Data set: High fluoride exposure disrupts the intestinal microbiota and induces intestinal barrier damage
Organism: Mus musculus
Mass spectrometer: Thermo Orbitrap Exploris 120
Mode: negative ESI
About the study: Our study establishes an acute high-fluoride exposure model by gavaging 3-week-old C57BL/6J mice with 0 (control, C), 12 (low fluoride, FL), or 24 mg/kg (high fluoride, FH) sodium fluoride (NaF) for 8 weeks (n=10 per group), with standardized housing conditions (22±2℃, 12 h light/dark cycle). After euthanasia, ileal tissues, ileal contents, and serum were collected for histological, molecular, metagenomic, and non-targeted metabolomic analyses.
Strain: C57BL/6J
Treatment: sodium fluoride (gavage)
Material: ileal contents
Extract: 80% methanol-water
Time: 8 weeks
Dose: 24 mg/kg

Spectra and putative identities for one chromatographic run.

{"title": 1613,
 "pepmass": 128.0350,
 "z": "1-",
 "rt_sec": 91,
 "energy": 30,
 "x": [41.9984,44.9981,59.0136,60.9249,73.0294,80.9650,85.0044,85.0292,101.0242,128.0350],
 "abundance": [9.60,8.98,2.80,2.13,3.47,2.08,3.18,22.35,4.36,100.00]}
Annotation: Ion formula C5H6NO3-; adduct and structure open. May be an in-source fragment. (p = 1.00).
Annotated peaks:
  m/z 128.0350 precursor
  m/z 101.0242 C4H5O3-
  m/z 85.0292 C4H5O2-
  m/z 73.0294 C3H5O2-
  m/z 59.0136 C2H3O2-
  m/z 44.9981 CHO2-
  m/z 41.9984 CNO-

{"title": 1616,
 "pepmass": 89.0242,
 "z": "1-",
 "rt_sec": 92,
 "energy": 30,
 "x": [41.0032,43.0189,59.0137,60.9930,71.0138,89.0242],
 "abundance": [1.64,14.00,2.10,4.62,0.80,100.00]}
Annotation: Ion formula C3H5O3-; adduct and structure open. May be an in-source fragment. (p = 1.00).
Annotated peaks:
  m/z 89.0242 precursor
  m/z 71.0138 C3H3O2-
  m/z 60.9930 CHO3-
  m/z 59.0137 C2H3O2-
  m/z 43.0189 C2H3O-
  m/z 41.0032 C2HO-

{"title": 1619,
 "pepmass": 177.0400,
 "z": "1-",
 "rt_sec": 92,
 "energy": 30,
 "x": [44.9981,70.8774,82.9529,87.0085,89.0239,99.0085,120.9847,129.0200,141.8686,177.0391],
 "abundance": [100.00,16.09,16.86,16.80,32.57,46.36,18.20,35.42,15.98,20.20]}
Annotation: Ion formula C6H9O6-; adduct and structure open. (p = 1.00).
Annotated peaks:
  m/z 177.0391 precursor
  m/z 129.0200 C5H5O4-
  m/z 99.0085 C4H3O3-
  m/z 89.0239 C3H5O3-
  m/z 87.0085 C3H3O3-
  m/z 44.9981 CHO2-

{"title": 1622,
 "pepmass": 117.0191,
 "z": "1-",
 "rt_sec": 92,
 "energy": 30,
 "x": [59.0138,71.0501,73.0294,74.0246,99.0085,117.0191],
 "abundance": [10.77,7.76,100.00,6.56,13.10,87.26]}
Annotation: Ion formula C4H5O4-; adduct and structure open. (p = 1.00).
Annotated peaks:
  m/z 117.0191 precursor
  m/z 99.0085 C4H3O3-
  m/z 73.0294 C3H5O2-
  m/z 59.0138 C2H3O2-

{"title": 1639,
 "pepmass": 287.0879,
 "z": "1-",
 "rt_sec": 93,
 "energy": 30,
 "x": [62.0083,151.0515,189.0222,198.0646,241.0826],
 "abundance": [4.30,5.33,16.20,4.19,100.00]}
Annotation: Ion formula C11H15N2O7-; adduct and structure open. Likely class: Pyrimidine nucleosides. (p = 1.00).
Annotated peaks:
  m/z 241.0826 C10H13N2O5-
  m/z 151.0515 C7H7N2O2-

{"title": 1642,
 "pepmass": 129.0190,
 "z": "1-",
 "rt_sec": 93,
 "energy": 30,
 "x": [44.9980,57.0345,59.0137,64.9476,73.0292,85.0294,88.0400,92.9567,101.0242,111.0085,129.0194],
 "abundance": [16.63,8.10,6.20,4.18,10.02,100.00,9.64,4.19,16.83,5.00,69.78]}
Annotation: Ion formula C5H5O4-; adduct and structure open. May be an in-source fragment. (p = 1.00).
Annotated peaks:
  m/z 129.0194 precursor
  m/z 111.0085 C5H3O3-
  m/z 101.0242 C4H5O3-
  m/z 85.0294 C4H5O2-
  m/z 73.0292 C3H5O2-
  m/z 59.0137 C2H3O2-
  m/z 57.0345 C3H5O-
  m/z 44.9980 CHO2-

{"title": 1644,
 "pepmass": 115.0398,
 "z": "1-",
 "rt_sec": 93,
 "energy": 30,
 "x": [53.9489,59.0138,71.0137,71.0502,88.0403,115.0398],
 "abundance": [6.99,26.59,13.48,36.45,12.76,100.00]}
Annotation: Ion C5H7O3-, likely [M-H]- of C5H8O3; structure open. (p = 0.92).
Annotated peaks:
  m/z 115.0398 precursor
  m/z 71.0502 C4H7O-
  m/z 71.0137 C3H3O2-
  m/z 59.0138 C2H3O2-
Possible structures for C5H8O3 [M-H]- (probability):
  4-hydroxypent-2-enoic acid, CC(O)C=CC(=O)O: 12%
  5-oxopentanoate, O=CCCCC(=O)O: 10%
  5-hydroxypent-4-enoic acid, O=C(O)CCC=CO (in silico): 7%
  Levulinic acid, CC(=O)CCC(=O)O: 6%
  other: 65%

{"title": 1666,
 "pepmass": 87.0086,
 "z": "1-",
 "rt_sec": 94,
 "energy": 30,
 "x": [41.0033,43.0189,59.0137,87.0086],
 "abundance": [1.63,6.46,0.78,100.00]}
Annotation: Ion formula C3H3O3-; adduct and structure open. (p = 1.00).
Annotated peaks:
  m/z 87.0086 precursor
  m/z 59.0137 C2H3O2-
  m/z 43.0189 C2H3O-
  m/z 41.0033 C2HO-

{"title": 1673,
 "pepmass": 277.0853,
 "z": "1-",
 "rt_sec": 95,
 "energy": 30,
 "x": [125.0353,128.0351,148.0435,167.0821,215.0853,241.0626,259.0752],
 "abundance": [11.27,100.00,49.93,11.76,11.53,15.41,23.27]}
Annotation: [M-H]-, C10H18N2O5S, CSCCC(N=C(O)CCC(N)C(=O)O)C(=O)O, gamma-Glutamylmethionine [level 2] Regioisomers cannot be ruled out by MS2.
Annotated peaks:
  m/z 259.0752 C10H15N2O4S-
  m/z 215.0853 C9H15N2O2S-
  m/z 167.0821 C8H11N2O2-
  m/z 148.0435 C5H10NO2S-
  m/z 128.0351 C5H6NO3-

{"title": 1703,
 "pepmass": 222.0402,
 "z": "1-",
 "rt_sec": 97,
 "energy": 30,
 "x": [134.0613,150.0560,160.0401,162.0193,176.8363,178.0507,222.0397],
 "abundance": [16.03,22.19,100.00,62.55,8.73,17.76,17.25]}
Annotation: Ion formula C10H8NO5-; adduct and structure open. (p = 1.00).
Annotated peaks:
  m/z 222.0397 precursor
  m/z 178.0507 C9H8NO3-
  m/z 160.0401 C9H6NO2-
  m/z 150.0560 C8H8NO2-
  m/z 134.0613 C8H8NO-

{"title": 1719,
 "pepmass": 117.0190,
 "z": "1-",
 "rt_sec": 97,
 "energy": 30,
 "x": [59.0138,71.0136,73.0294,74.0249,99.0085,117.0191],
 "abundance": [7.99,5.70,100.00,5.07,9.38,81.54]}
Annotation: Ion formula C4H5O4-; adduct and structure open. (p = 1.00).
Annotated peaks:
  m/z 117.0191 precursor
  m/z 99.0085 C4H3O3-
  m/z 73.0294 C3H5O2-
  m/z 71.0136 C3H3O2-
  m/z 59.0138 C2H3O2-

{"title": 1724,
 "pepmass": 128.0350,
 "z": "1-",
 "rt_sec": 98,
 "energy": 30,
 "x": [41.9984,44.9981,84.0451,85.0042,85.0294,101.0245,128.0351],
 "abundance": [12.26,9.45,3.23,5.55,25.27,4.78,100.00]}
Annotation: Ion formula C5H6NO3-; adduct and structure open. May be an in-source fragment. (p = 1.00).
Annotated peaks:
  m/z 128.0351 precursor
  m/z 101.0245 C4H5O3-
  m/z 85.0294 C4H5O2-
  m/z 84.0451 C4H6NO-
  m/z 44.9981 CHO2-
  m/z 41.9984 CNO-

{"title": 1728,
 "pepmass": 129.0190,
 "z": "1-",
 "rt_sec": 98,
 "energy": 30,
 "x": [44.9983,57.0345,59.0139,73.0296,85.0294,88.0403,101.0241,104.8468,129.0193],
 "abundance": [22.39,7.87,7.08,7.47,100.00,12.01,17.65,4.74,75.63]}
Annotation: Ion C5H5O4-, likely [M-H]- of C5H6O4; structure open. (p = 0.95).
Annotated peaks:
  m/z 129.0193 precursor
  m/z 101.0241 C4H5O3-
  m/z 85.0294 C4H5O2-
  m/z 73.0296 C3H5O2-
  m/z 59.0139 C2H3O2-
  m/z 57.0345 C3H5O-
  m/z 44.9983 CHO2-
Possible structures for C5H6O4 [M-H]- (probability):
  Citraconic acid, CC(=CC(=O)O)C(=O)O: 33%
  2-methyl-3,4-dioxobutanoic acid, CC(C(=O)O)C(=O)C=O: 7%
  O=C1CCC(C(=O)O)O1: 4%
  2,5-dioxopentanoic acid, O=CCCC(=O)C(=O)O: 4%
  other: 52%

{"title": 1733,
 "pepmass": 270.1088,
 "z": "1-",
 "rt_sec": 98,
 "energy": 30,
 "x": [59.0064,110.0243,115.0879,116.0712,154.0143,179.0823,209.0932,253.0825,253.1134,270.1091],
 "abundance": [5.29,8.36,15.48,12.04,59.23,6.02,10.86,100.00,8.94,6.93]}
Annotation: Ion formula probably C11H16N3O5-. (p = 0.83).
Annotated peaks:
  m/z 270.1091 precursor
  m/z 253.0825 C11H13N2O5-
  m/z 209.0932 C10H13N2O3-
  m/z 179.0823 C9H11N2O2-
  m/z 154.0143 C6H4NO4-
  m/z 116.0712 C5H10NO2-
  m/z 115.0879 C5H11N2O-
  m/z 110.0243 C5H4NO2-

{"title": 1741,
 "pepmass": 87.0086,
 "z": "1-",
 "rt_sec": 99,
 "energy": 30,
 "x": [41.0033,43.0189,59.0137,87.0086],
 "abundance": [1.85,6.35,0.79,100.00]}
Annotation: Ion formula C3H3O3-; adduct and structure open. (p = 1.00).
Annotated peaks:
  m/z 87.0086 precursor
  m/z 59.0137 C2H3O2-
  m/z 43.0189 C2H3O-
  m/z 41.0033 C2HO-

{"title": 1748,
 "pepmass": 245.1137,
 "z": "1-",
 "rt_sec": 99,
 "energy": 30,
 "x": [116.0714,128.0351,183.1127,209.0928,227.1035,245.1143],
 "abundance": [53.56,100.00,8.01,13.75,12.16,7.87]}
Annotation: Ion formula C10H17N2O5-; adduct and structure open. (p = 1.00).
Annotated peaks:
  m/z 245.1143 precursor
  m/z 227.1035 C10H15N2O4-
  m/z 209.0928 C10H13N2O3-
  m/z 183.1127 C9H15N2O2-
  m/z 128.0351 C5H6NO3-
  m/z 116.0714 C5H10NO2-

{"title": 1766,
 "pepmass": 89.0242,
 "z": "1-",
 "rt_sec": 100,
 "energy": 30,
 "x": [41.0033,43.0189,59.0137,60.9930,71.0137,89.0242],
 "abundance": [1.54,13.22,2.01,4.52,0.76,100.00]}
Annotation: Ion formula C3H5O3-; adduct and structure open. (p = 1.00).
Annotated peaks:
  m/z 89.0242 precursor
  m/z 71.0137 C3H3O2-
  m/z 60.9930 CHO3-
  m/z 59.0137 C2H3O2-
  m/z 43.0189 C2H3O-
  m/z 41.0033 C2HO-

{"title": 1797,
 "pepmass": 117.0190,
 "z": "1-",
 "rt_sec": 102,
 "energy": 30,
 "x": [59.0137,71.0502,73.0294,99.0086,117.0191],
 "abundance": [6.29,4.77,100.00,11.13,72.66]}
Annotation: Ion formula C4H5O4-; adduct and structure open. (p = 1.00).
Annotated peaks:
  m/z 117.0191 precursor
  m/z 99.0086 C4H3O3-
  m/z 73.0294 C3H5O2-
  m/z 59.0137 C2H3O2-

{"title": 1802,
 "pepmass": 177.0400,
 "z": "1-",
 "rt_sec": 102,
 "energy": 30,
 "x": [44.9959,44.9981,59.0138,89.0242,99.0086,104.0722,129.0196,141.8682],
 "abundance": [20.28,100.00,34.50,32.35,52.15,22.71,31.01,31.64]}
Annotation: Ion formula C6H9O6-; adduct and structure open. (p = 0.99).
Annotated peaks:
  m/z 129.0196 C5H5O4-
  m/z 99.0086 C4H3O3-
  m/z 89.0242 C3H5O3-
  m/z 59.0138 C2H3O2-
  m/z 44.9981 CHO2-

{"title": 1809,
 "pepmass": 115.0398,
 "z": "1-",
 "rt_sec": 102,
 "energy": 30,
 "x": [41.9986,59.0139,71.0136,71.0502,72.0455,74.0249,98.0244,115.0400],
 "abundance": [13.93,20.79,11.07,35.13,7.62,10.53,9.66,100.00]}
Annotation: Ion C5H7O3-, likely [M-H]- of C5H8O3; structure open. (p = 1.00).
Annotated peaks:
  m/z 115.0400 precursor
  m/z 71.0502 C4H7O-
  m/z 71.0136 C3H3O2-
  m/z 59.0139 C2H3O2-
Possible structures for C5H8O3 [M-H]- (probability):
  5-oxopentanoate, O=CCCCC(=O)O: 57%
  Levulinic acid, CC(=O)CCC(=O)O: 4%
  other: 39%
